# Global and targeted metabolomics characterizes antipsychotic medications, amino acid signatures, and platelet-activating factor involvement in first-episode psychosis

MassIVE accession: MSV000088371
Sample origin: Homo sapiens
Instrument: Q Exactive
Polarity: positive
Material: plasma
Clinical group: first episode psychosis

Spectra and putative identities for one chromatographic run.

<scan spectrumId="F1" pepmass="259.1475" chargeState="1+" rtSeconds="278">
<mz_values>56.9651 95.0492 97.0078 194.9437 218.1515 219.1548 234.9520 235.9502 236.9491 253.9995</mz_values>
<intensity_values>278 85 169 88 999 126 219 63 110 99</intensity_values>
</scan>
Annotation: Unknown.

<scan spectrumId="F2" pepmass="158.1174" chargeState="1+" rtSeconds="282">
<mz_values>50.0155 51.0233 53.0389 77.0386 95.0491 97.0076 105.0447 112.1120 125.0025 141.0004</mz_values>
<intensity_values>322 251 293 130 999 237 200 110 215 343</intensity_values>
<annotation>"C4H2+•" "C4H3+" "C4H5+" "C6H5+ (loss of C2H11NO2)" "C6H7O+ (loss of C2H9NO)" "" "" "C7H14N+ (loss of CH2O2)" "" ""</annotation>
</scan>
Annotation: Ion formula C8H16NO2+; adduct and structure open. (p = 0.99)

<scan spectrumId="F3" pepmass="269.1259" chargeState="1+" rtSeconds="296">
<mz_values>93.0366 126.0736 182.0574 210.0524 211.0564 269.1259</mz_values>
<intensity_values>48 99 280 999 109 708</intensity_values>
<annotation>"" "" "C10H9NNaO+ (loss of C4H9NO)" "C11H9NNaO2+ (loss of C3H9N)" "" "C14H18N2NaO2+ precursor"</annotation>
</scan>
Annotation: Ion formula C14H18N2NaO2+; adduct and structure open. Another ion of the same compound would help confirm this. (p = 0.98)

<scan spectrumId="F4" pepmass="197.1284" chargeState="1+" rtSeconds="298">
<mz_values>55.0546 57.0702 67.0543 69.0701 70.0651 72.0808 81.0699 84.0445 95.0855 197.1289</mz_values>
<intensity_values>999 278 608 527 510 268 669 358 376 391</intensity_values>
<annotation>"C4H7+" "C4H9+" "C5H7+" "C5H9+" "C4H8N+" "C4H10N+" "C6H9+" "C4H6NO+" "C7H11+" "C10H17N2O2+ precursor"</annotation>
</scan>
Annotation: Ion formula C10H17N2O2+; adduct and structure open. (p = 0.93)

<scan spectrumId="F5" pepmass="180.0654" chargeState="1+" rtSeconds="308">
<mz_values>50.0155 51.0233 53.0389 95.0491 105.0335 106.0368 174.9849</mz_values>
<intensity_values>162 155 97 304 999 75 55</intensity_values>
<annotation>"C4H2+•" "C4H3+" "C4H5+" "C6H7O+ (loss of C3H3NO2)" "C7H5O+ (loss of C2H5NO2)" "" ""</annotation>
</scan>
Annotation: Ion formula C9H10NO3+; adduct and structure open. Class: Benzene and substituted derivatives. (p = 1.00)

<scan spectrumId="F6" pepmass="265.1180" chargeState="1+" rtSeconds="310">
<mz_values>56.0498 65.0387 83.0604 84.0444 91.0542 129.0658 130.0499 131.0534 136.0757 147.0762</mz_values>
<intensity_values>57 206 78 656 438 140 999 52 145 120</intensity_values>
<annotation>"C3H6N+" "" "C4H7N2+" "C4H6NO+" "C7H7+ benzyl/tropylium" "C5H9N2O2+" "C5H8NO3+" "" "C8H10NO+" "C5H11N2O3+"</annotation>
</scan>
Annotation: Level 2: Phenylacetylglutamine | C13H16N2O4 | [M+H]+ | NC(=O)CCC(NC(=O)Cc1ccccc1)C(=O)O

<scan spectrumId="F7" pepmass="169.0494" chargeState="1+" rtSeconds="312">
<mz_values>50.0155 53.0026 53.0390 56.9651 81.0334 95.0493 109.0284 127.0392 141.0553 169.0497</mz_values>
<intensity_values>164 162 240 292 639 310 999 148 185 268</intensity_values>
<annotation>"C4H2+•" "C3HO+" "C4H5+" "" "C5H5O+ (loss of C3H4O3)" "C6H7O+ (loss of C2H2O3)" "C6H5O2+ (loss of C2H4O2)" "C6H7O3+ (loss of C2H2O)" "C7H9O3+ (loss of CO)" "C8H9O4+ precursor"</annotation>
</scan>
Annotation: Ion formula C8H9O4+; adduct and structure open. Class: Phenols. (p = 1.00)

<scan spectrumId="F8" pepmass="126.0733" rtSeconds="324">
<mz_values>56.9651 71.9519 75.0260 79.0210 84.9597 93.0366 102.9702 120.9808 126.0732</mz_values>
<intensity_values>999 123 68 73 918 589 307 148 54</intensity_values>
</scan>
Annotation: No confident match or formula.

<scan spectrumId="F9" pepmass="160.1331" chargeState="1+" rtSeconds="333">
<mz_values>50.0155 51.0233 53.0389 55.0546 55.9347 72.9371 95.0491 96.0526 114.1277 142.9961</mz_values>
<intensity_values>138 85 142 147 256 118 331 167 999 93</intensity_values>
<annotation>"C4H2+•" "C4H3+" "C4H5+" "C4H7+" "" "" "" "" "C7H16N+ (loss of CH2O2)" ""</annotation>
</scan>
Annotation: Ion formula C8H18NO2+; adduct and structure open. Class: Carboxylic acids and derivatives. (p = 1.00)

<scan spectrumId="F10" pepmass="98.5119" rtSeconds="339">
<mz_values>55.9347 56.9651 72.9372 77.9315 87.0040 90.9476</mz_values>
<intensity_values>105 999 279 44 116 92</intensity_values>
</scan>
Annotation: Not annotated.

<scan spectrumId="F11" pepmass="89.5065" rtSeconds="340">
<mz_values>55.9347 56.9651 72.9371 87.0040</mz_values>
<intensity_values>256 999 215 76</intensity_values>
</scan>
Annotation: Unassigned.

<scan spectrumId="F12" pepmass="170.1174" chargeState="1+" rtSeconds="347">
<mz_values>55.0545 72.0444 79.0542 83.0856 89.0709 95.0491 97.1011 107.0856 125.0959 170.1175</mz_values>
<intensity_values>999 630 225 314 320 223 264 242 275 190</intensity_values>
<annotation>"C4H7+" "C3H6NO+ (loss of C6H10O)" "C6H7+ (loss of C3H9NO2)" "C6H11+ (loss of C3H5NO2)" "" "C6H7O+ (loss of C3H9NO)" "C7H13+ (loss of C2H3NO2)" "C8H11+ (loss of CH5NO2)" "C8H13O+ (loss of CH3NO)" "C9H16NO2+ precursor"</annotation>
</scan>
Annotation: Ion formula C9H16NO2+; adduct and structure open. (p = 1.00)

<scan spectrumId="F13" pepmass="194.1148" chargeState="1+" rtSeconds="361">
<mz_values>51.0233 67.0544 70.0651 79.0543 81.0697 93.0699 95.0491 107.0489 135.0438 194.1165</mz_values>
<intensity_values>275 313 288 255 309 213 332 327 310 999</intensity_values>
<annotation>"C4H3+" "C5H7+" "C4H8N+" "C6H7+" "C6H9+" "C7H9+" "C6H7O+ (loss of C3H10NNaO)" "C7H7O+ (loss of C2H10NNaO)" "" "C9H17NNaO2+ precursor"</annotation>
</scan>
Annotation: Ion formula C9H17NNaO2+; adduct and structure open. Another ion of the same compound would help confirm this. (p = 0.93)

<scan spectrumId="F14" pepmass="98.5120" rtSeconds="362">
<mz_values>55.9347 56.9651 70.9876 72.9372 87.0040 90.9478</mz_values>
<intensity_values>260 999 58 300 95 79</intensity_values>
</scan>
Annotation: Unassigned.

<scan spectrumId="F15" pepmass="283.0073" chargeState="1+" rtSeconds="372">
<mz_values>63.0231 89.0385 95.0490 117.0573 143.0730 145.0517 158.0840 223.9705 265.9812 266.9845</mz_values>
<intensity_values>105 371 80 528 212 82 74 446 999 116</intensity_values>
<annotation>"C5H3+" "C7H5+" "C6H7O+" "C8H7N+•" "C10H9N+•" "" "" "C9H7BrNO+ (loss of C2H5NO)" "C11H9BrNO2+ (loss of NH3)" ""</annotation>
</scan>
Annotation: C11H12BrN2O2+; most likely C11H11BrN2O2 as [M+H]+. No structure assigned. Class: Indoles and derivatives. (p = 0.99).
Structure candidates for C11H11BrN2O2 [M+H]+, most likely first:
2-amino-3-(6-bromo-1H-indol-3-yl)propanoic acid, NC(Cc1c[nH]c2cc(Br)ccc12)C(=O)O 0.33
5-Bromo-tryptophan, NC(Cc1c[nH]c2ccc(Br)cc12)C(=O)O 0.22
not listed 0.45

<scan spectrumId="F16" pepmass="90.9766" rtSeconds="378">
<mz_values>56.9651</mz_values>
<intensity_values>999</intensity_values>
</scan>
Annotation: Unknown.

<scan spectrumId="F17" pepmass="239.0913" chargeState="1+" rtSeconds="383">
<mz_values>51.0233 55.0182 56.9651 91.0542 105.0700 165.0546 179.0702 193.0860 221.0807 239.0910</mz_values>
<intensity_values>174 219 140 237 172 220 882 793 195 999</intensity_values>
<annotation>"C4H3+" "C3H3O+" "" "C7H7+" "C8H9+" "C9H9O3+ (loss of C3H6O2)" "C10H11O3+ (loss of C2H4O2)" "C11H13O3+ (loss of CH2O2)" "C12H13O4+ (loss of H2O)" "C12H15O5+ precursor"</annotation>
</scan>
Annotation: Best formula C12H14O5 as [M+H]+; not identified further.

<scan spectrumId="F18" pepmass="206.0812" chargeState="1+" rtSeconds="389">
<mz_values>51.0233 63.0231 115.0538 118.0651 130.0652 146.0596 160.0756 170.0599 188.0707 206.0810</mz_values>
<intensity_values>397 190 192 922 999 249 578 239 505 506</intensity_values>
<annotation>"" "" "C9H7+ (loss of C2H5NO3)" "C8H8N+ (loss of C3H4O3)" "C9H8N+ (loss of C2H4O3)" "C9H8NO+ (loss of C2H4O2)" "C10H10NO+ (loss of CH2O2)" "C11H8NO+ (loss of 2 H2O)" "C11H10NO2+ (loss of H2O)" "C11H12NO3+ precursor"</annotation>
</scan>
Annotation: [M+H]+ of C11H11NO3. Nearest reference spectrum Indolelactic acid, c1[nH]c2ccccc2c1CC(O)C(=O)O; the fit is partial, so an isomer is as likely. Belongs to Indoles and derivatives.

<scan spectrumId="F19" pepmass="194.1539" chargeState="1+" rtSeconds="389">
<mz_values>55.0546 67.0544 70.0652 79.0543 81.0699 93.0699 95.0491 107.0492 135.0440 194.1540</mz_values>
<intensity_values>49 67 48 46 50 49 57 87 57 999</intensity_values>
<annotation>"C4H7+" "C5H7+" "C4H8N+" "C6H7+" "C6H9+" "C7H9+" "C6H7O+ (loss of C6H13N)" "C7H7O+ (loss of C5H13N)" "" "C12H20NO+ precursor"</annotation>
</scan>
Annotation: C12H20NO+; most likely C12H19NO as [M+H]+. No structure assigned. (p = 0.72).
Structure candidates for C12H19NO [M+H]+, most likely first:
1-azatricyclo[7.3.1.05,13]tridecan-2-one, O=C1CCC2CCCC3CCCN1C32 0.16
not listed 0.84

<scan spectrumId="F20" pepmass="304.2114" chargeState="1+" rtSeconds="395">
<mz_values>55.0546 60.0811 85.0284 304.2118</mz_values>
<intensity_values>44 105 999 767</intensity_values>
<annotation>"C4H7+" "C3H10N+" "C4H5O2+" "C15H30NO5+ precursor"</annotation>
</scan>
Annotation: CAR 8:0;O, C15H29NO5, [M+H]+; acylcarnitine by its class-specific fragments.

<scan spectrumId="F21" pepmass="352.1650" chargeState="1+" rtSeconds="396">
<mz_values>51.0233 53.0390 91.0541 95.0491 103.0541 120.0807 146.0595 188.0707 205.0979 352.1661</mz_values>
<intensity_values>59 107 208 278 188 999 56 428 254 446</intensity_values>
<annotation>"" "" "" "" "C8H7+" "C8H10N+" "C9H8NO+" "C11H10NO2+" "C11H13N2O2+" "C20H22N3O3+ precursor"</annotation>
</scan>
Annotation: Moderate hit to H-phe-trp-oh, NC(Cc1ccccc1)C(=O)NC(Cc1c[nH]c2ccccc12)C(=O)O; C20H21N3O3 as [M+H]+. The formula is firmer than the structure.

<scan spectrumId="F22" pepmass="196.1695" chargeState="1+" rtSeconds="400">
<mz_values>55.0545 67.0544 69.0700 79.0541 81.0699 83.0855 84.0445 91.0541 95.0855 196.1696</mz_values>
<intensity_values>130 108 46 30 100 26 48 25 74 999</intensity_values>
<annotation>"C4H7+" "C5H7+" "C5H9+" "C6H7+" "C6H9+" "C6H11+" "C4H6NO+" "C7H7+" "C7H11+" "C12H22NO+ precursor"</annotation>
</scan>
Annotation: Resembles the [M+H]+ spectrum of Azacyclotridecan-2-one (O=C1CCCCCCCCCCCN1, m/z 198.1852); the precursor differs by -H2. (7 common, 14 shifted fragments) So [M+H]+ of C12H21NO. Probably two fewer hydrogens (one more ring or double bond); the site is not known. The formula is firmer than the structure.

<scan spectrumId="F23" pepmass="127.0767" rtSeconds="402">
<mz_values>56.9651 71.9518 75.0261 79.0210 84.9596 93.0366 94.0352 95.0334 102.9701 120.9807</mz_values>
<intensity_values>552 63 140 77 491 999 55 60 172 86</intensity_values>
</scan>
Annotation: No confident match or formula.

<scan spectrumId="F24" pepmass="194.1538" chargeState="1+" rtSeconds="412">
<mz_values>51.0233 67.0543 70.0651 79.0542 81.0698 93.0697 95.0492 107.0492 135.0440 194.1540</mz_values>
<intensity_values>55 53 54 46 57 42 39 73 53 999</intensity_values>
<annotation>"C4H3+" "C5H7+" "C4H8N+" "C6H7+" "C6H9+" "C7H9+" "C6H7O+ (loss of C6H13N)" "C7H7O+ (loss of C5H13N)" "" "C12H20NO+ precursor"</annotation>
</scan>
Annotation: Tentative composition C12H20NO+. (p = 0.75)

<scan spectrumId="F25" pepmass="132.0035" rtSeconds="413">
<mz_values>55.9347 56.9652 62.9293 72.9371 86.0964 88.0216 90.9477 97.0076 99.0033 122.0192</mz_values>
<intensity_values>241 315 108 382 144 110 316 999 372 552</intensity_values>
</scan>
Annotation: No confident match or formula.

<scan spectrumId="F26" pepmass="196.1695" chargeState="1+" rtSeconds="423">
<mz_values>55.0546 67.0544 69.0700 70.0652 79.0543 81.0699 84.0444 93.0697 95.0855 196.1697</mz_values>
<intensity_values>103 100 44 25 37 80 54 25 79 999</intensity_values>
<annotation>"C4H7+" "C5H7+" "C5H9+" "C4H8N+" "C6H7+" "C6H9+" "C4H6NO+" "C7H9+" "C7H11+" "C12H22NO+ precursor"</annotation>
</scan>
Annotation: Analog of N-Octyl-2-pyrrolidone (CCCCCCCCN1CCCC1=O); mass difference -2.0157, -H2. (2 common, 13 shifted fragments) Likely C12H21NO, observed as [M+H]+. Most simply two fewer hydrogens (one more ring or double bond), position undetermined. The scaffold is a hypothesis.

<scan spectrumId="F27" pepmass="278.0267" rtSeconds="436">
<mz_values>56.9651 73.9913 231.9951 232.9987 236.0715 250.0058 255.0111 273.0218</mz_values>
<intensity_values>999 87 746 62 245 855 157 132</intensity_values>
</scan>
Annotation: No annotation.

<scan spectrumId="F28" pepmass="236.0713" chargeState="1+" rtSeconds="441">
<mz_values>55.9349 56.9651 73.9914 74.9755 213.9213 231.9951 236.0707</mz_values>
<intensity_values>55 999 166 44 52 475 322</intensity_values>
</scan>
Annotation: Not annotated.

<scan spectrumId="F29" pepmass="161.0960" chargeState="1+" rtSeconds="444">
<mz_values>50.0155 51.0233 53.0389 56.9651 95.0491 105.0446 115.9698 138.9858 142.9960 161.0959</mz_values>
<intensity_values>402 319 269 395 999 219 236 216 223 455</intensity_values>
<annotation>"C4H2+•" "C4H3+" "C4H5+" "" "C6H7O+ (loss of C5H6)" "" "" "" "" "C11H13O+ precursor"</annotation>
</scan>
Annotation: Ion formula C11H13O+; adduct and structure open. (p = 1.00).
Structure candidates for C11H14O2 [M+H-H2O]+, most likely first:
tert-Butyl benzoate, CC(C)(C)OC(=O)c1ccccc1 0.07
Butyl benzoate, CCCCOC(=O)c1ccccc1 0.07
Isobutyl benzoate, CC(C)COC(=O)c1ccccc1 0.03
not listed 0.83

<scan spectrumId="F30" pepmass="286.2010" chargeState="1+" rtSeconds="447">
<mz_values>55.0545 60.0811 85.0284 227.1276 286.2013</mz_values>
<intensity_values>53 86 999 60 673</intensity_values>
<annotation>"C4H7+" "C3H10N+" "C4H5O2+" "C12H19O4+ (loss of C3H9N)" "C15H28NO4+ precursor"</annotation>
</scan>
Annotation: Ion formula C15H28NO4+; adduct and structure open. Class: Fatty Acyls. (p = 1.00)

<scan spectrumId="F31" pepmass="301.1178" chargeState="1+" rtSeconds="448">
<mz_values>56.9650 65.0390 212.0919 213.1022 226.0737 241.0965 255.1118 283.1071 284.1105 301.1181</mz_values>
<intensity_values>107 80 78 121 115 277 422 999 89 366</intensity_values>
<annotation>"" "C5H5+" "C10H14NO4+ (loss of C6H3N)" "C13H13N2O+ (loss of C3H4O3)" "C13H10N2O2+•" "C14H13N2O2+ (loss of C2H4O2)" "C15H15N2O2+ (loss of CH2O2)" "C16H15N2O3+ (loss of H2O)" "" "C16H17N2O4+ precursor"</annotation>
</scan>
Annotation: C16H17N2O4+; most likely C16H16N2O4 as [M+H]+. No structure assigned. (p = 0.77)

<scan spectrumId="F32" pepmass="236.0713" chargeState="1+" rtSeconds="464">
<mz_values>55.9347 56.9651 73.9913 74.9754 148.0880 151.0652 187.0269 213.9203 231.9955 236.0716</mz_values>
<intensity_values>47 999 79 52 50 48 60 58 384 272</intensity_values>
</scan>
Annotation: Unknown.

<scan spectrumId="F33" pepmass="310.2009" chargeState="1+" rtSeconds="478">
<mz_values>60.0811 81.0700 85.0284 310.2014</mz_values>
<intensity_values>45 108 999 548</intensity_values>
<annotation>"C3H10N+" "C6H9+" "C4H5O2+" "C17H28NO4+ precursor"</annotation>
</scan>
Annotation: Ion formula C17H28NO4+; adduct and structure open. Class: Fatty Acyls. (p = 1.00)

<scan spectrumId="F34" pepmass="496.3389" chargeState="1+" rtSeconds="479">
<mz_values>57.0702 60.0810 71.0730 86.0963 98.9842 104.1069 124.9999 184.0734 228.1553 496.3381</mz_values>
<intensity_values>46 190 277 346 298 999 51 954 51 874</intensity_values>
<annotation>"C4H9+" "C3H10N+" "" "C5H12N+" "H4O4P+" "C5H14NO+" "C2H6O4P+" "C5H15NO4P+" "" "C24H51NO7P+ precursor"</annotation>
</scan>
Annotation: LPC 16:0, C24H50NO7P, [M+H]+; lysophosphatidylcholine by its class-specific fragments.

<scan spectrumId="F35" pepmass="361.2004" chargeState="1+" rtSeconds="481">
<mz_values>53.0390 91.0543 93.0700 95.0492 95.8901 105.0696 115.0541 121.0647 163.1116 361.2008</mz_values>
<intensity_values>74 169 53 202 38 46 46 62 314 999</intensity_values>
<annotation>"C4H5+" "C7H7+" "C7H9+" "C6H7O+" "" "C8H9+" "C9H7+" "C8H9O+" "C11H15O+" "C21H29O5+ precursor"</annotation>
</scan>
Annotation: Ion formula C21H29O5+; adduct and structure open. (p = 1.00)

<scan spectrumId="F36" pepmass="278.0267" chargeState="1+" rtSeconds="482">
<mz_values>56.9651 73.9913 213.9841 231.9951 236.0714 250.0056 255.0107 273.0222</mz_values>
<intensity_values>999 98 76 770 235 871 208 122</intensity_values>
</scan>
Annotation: Unassigned.

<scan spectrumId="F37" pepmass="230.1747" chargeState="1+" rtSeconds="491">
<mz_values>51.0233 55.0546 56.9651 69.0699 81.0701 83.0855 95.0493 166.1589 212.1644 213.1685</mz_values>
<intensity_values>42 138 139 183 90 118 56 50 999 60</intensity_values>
<annotation>"C4H3+" "C4H7+" "" "C5H9+" "C6H9+" "C6H11+" "C6H7O+" "C11H20N+ (loss of CH2O2 + H2O)" "C12H22NO2+ (loss of H2O)" ""</annotation>
</scan>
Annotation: C12H24NO3+; most likely C12H23NO3 as [M+H]+. No structure assigned. (p = 0.94)

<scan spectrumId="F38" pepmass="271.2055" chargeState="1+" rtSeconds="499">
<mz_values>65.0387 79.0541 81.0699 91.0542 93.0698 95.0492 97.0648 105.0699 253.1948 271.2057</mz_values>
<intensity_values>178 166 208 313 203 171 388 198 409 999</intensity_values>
<annotation>"C5H5+" "C6H7+" "C6H9+" "C7H7+" "C7H9+" "C6H7O+" "C6H9O+" "C8H9+" "C19H25+ (loss of H2O)" "C19H27O+ precursor"</annotation>
</scan>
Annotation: Ion formula C19H27O+; adduct and structure open. Class: Steroids and steroid derivatives. (p = 1.00).
Structure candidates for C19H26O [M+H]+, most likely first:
CC12CCC3C(C=CC4=CCCCC43C)C1CCC2=O 0.26
not listed 0.74
